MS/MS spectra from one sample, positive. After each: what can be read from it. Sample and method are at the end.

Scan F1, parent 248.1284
dominant [>50%]: 161.060 [C10H9O2+]. major [20-50%]: 70.065 [C4H8N+]	133.065 [C9H9O+].
Which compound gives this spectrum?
C14H18NO3+; most likely C14H17NO3 as [M+H]+. No structure assigned. Likely class: Cinnamic acids and derivatives. Confidence 0.90. Retention 6.3 min.

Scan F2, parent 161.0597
dominant [>50%]: 79.054 [C6H7+]	103.054 [C8H7+]	118.041 [C8H6O+•]	133.065 [C9H9O+]. major [20-50%]: 90.046 [C7H6+•]	95.049 [C6H7O+]	105.070 [C8H9+]. minor [5-20%]: 66.046	91.054 [C7H7+]	161.060 [C10H9O2+ precursor]. trace [<5%]: 55.018	77.038 [C6H5+]	89.038 [C7H5+]	102.046.
Annotation?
Ion formula C10H9O2+; adduct and structure open. May be an in-source fragment. Confidence 0.99. Retention 6.3 min.

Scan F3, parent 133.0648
dominant [>50%]: 79.054 [C6H7+]	90.046 [C7H6+•]	95.049 [C6H7O+]	103.054 [C8H7+]	118.041 [C8H6O+•]. major [20-50%]: 89.038 [C7H5+]	105.070 [C8H9+]	133.065 [C9H9O+ precursor]. minor [5-20%]: 66.046	77.038 [C6H5+]	89.002	91.054 [C7H7+]	92.025 [C6H4O+•]	117.959.
Best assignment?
Ion formula C9H9O+; adduct and structure open. Likely class: Phenol ethers. May be an in-source fragment. Confidence 1.00. Retention 6.3 min.

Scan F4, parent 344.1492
dominant [>50%]: 145.028 [C9H5O2+]	177.055 [C10H9O3+]. minor [5-20%]: 117.033 [C8H5O+]	151.075 [C9H11O2+]. trace [<5%]: 119.049 [C8H7O+].
Which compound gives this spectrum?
n-feruloyl-3-methoxytyramine, C19H21NO5, [M+H]+, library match (level 2). SMILES COc1cc(C=CC(O)=NCCc2ccc(O)c(OC)c2)ccc1O. Class: Cinnamic acids and derivatives. Retention 6.3 min.

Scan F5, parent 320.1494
dominant [>50%]: 161.060 [C10H9O2+]	191.070 [C11H11O3+]. minor [5-20%]: 133.065 [C9H9O+]	145.028 [C9H5O2+]	163.075 [C10H11O2+]	177.055 [C10H9O3+].
Annotation?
Ion formula C17H22NO5+; adduct and structure open. Confidence 1.00. Retention 6.3 min.

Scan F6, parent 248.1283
dominant [>50%]: 161.060 [C10H9O2+]. major [20-50%]: 70.065 [C4H8N+]	133.065 [C9H9O+].
Annotation?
Ion formula C14H18NO3+; adduct and structure open. Likely class: Cinnamic acids and derivatives. May be an in-source fragment. Confidence 1.00. Retention 6.3 min.

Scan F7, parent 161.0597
dominant [>50%]: 79.054 [C6H7+]	103.054 [C8H7+]	118.041 [C8H6O+•]	133.065 [C9H9O+]. major [20-50%]: 90.046 [C7H6+•]	95.049 [C6H7O+]	105.070 [C8H9+]. minor [5-20%]: 66.046	91.054 [C7H7+]	161.060 [C10H9O2+ precursor]. trace [<5%]: 53.038	55.018	89.038 [C7H5+]	102.046.
Best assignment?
Ion formula C10H9O2+; adduct and structure open. Confidence 0.99. Retention 6.3 min.

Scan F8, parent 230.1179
dominant [>50%]: 133.065 [C9H9O+]	147.044	161.060 [C10H9O2+]. major [20-50%]: 96.044 [C5H6NO+]. minor [5-20%]: 67.054	68.049 [C4H6N+]	79.054 [C6H7+]	103.054 [C8H7+]	118.041	119.049. trace [<5%]: 91.054 [C7H7+]	105.070 [C8H9+]	131.049 [C9H7O+].
Which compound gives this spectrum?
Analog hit: Piperlotine A | COc1ccc(C=CC(=O)N2CCCC2)cc1 | [M+H]+ | delta -2.0157 | -H2. Formula C14H15NO2, [M+H]+. Treat the relationship as a lead only. Retention 6.3 min.

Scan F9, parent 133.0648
dominant [>50%]: 79.054 [C6H7+]	90.046 [C7H6+•]	95.049 [C6H7O+]	103.054 [C8H7+]	118.041 [C8H6O+•]. major [20-50%]: 89.038 [C7H5+]	105.070 [C8H9+]	133.065 [C9H9O+ precursor]. minor [5-20%]: 53.038 [C4H5+]	66.046	77.038 [C6H5+]	91.054 [C7H7+]	92.026 [C6H4O+•]	117.959.
Identity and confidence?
Ion formula C9H9O+; adduct and structure open. Likely class: Phenol ethers. May be an in-source fragment. Confidence 1.00. Retention 6.3 min.

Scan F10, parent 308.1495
dominant [>50%]: 161.059 [C10H9O2+]. minor [5-20%]: 121.065 [C8H9O+]	128.070 [C6H10NO2+]	133.065 [C9H9O+]. trace [<5%]: 86.060 [C4H8NO+].
Which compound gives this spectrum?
Ion formula C16H22NO5+; adduct and structure open. Confidence 0.99. Retention 6.3 min.

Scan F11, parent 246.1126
dominant [>50%]: 84.044 [C4H6NO+]	121.065 [C8H9O+]. major [20-50%]: 133.065 [C9H9O+]	161.060 [C10H9O2+]. minor [5-20%]: 96.044 [C5H6NO+]	145.028 [C9H5O2+]	163.039 [C9H7O3+]	177.055 [C10H9O3+]. trace [<5%]: 56.049	68.049 [C4H6N+]	117.033 [C8H5O+]	147.044.
Best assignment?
Ion formula C14H16NO3+; adduct and structure open. Confidence 1.00. Retention 6.3 min.

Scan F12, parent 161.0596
dominant [>50%]: 79.054 [C6H7+]	103.054 [C8H7+]	118.041 [C8H6O+•]	133.065 [C9H9O+]. major [20-50%]: 90.046 [C7H6+•]	95.049 [C6H7O+]	105.070 [C8H9+]. minor [5-20%]: 66.046	91.054 [C7H7+]	161.060 [C10H9O2+ precursor]. trace [<5%]: 53.038	55.018	89.038 [C7H5+]	102.046.
Best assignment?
Ion formula C10H9O2+; adduct and structure open. Confidence 0.99. Retention 6.4 min.

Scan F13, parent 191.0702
dominant [>50%]: 55.934	79.054 [C6H7+]	91.054 [C7H7+]	103.054 [C8H7+]	116.966	119.049 [C8H7O+]	132.057 [C9H8O+•]	133.028 [C8H5O2+]	148.052 [C9H8O2+•]	163.075 [C10H11O2+]. major [20-50%]: 98.955	105.033 [C7H5O+]	105.070 [C8H9+]	120.057 [C8H8O+•].
Annotation?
Ion formula C11H11O3+; adduct and structure open. Likely class: Cinnamic acids and derivatives. May be an in-source fragment. Confidence 1.00. Retention 6.4 min.

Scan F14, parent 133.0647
dominant [>50%]: 79.054 [C6H7+]	90.046 [C7H6+•]	95.049 [C6H7O+]	103.054 [C8H7+]	118.041 [C8H6O+•]. major [20-50%]: 89.038 [C7H5+]	133.065 [C9H9O+ precursor]. minor [5-20%]: 53.038 [C4H5+]	66.046	77.038 [C6H5+]	91.054 [C7H7+]	92.025	105.070 [C8H9+]	117.959.
What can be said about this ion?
Ion formula C9H9O+; adduct and structure open. Likely class: Phenol ethers. May be an in-source fragment. Confidence 1.00. Possibly an in-source product of F8. Retention 6.4 min.

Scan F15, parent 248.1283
dominant [>50%]: 161.060 [C10H9O2+]. major [20-50%]: 70.065 [C4H8N+]	133.065 [C9H9O+].
Annotation?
Ion formula C14H18NO3+; adduct and structure open. Likely class: Cinnamic acids and derivatives. May be an in-source fragment. Confidence 1.00. Retention 6.4 min.

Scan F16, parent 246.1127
dominant [>50%]: 84.044 [C4H6NO+]	121.065 [C8H9O+]. minor [5-20%]: 133.065 [C9H9O+]	161.060 [C10H9O2+]	177.055 [C10H9O3+]. trace [<5%]: 56.013	56.049	96.044	147.044 [C9H7O2+].
Identity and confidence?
Ion formula C14H16NO3+; adduct and structure open. Confidence 1.00. Retention 6.4 min.

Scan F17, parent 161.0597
dominant [>50%]: 79.054 [C6H7+]	103.054 [C8H7+]	118.041 [C8H6O+•]	133.065 [C9H9O+]. major [20-50%]: 90.046 [C7H6+•]	95.049 [C6H7O+]	105.070 [C8H9+]. minor [5-20%]: 91.054 [C7H7+]	161.060 [C10H9O2+ precursor]. trace [<5%]: 66.046	89.038 [C7H5+]	102.046.
Which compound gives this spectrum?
Ion formula C10H9O2+; adduct and structure open. Confidence 0.99. Retention 6.4 min.

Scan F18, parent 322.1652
dominant [>50%]: 70.065 [C4H8N+]	130.086 [C6H12NO2+]	151.075 [C9H11O2+]. major [20-50%]: 221.081 [C12H13O4+]. minor [5-20%]: 148.039 [C8H6NO2+]	190.062	193.085 [C11H13O3+]. trace [<5%]: 88.076 [C4H10NO+]	206.057.
Best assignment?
Ion formula C17H24NO5+; adduct and structure open. Confidence 0.99. Retention 6.4 min.

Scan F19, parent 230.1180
dominant [>50%]: 133.065 [C9H9O+]	161.060 [C10H9O2+]. major [20-50%]: 96.044 [C5H6NO+]. minor [5-20%]: 68.049 [C4H6N+]	79.054 [C6H7+]	103.054 [C8H7+]	118.041. trace [<5%]: 105.070 [C8H9+].
Annotation?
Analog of Piperlotine A (COc1ccc(C=CC(=O)N2CCCC2)cc1); mass difference -2.0157, -H2. Formula C14H15NO2, [M+H]+. Most simply two fewer hydrogens (one more ring or double bond), position undetermined. Retention 6.4 min.

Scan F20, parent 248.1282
dominant [>50%]: 161.060 [C10H9O2+]. major [20-50%]: 70.065 [C4H8N+]	133.065 [C9H9O+].
What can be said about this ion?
Ion formula C14H18NO3+; adduct and structure open. Likely class: Cinnamic acids and derivatives. Confidence 1.00. Retention 6.4 min.

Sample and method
Species: Piper
MS platform: Orbitrap ID-X
Preparation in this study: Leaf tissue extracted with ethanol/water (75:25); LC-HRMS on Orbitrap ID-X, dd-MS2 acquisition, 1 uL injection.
Extract: ethanol/water 75:25
Material: leaf
Method: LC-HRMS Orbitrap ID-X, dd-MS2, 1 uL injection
Data set: Piper Plants LC-HRMS Screening
